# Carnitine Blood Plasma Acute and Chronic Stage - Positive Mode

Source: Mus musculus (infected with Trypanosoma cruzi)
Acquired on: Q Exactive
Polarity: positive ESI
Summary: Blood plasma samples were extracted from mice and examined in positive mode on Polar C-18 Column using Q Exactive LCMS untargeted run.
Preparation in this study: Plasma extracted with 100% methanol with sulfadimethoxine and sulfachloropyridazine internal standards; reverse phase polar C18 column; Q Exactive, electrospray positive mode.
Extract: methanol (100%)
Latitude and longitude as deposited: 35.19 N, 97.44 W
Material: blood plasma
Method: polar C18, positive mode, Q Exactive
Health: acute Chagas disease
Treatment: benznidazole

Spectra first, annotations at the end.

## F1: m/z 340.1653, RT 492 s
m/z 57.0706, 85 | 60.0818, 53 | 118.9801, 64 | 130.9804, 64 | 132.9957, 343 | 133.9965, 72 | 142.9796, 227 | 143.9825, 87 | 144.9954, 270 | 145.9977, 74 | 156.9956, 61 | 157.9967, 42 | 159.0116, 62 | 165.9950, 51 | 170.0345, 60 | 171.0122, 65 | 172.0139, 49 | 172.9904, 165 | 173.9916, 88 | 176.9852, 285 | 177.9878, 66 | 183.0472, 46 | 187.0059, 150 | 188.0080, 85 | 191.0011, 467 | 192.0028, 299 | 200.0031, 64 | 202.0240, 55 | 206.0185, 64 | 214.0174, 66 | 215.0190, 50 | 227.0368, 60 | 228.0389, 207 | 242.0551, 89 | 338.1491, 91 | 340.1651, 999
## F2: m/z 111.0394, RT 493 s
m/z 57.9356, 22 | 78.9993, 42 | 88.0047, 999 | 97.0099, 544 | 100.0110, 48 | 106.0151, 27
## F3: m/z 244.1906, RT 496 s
m/z 55.0549, 73 [C4H7+] | 57.0706, 75 [C4H9+] | 67.0550, 68 [C5H7+] | 69.0706, 134 [C5H9+] | 72.0450, 68 [C3H6NO+] | 79.0549, 31 | 81.0705, 157 [C6H9+] | 83.0861, 175 [C6H11+] | 93.0704, 50 [C7H9+] | 95.0859, 67 [C7H11+] | 97.1019, 55 [C7H13+] | 100.0761, 43 [C5H10NO+] | 107.0858, 58 [C8H11+] | 108.0807, 39 | 121.1015, 45 [C9H13+] | 163.1478, 74 [C12H19+ (loss of CH7NO3)] | 180.1748, 170 [C12H22N+ (loss of CH2O2 + H2O)] | 208.1692, 48 [C13H22NO+ (loss of 2 H2O)] | 226.1803, 999 [C13H24NO2+ (loss of H2O)] | 226.2169, 184

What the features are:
F1 (340.1653): No annotation.
F2 (111.0394): Not annotated.
F3 (244.1906): Likely formula C13H25NO3 ([M+H]+, ion C13H26NO3+).
Chance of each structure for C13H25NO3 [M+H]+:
9% CN(C)C(=O)CCCCCCCCCC(=O)O (in silico)
4% N-Undecanoylglycine, CCCCCCCCCCC(=O)NCC(=O)O
4% 12-formamidododecanoic acid, O=CNCCCCCCCCCCCC(=O)O
3% 12-(methylamino)-12-oxododecanoic acid, CNC(=O)CCCCCCCCCCC(=O)O
80% other
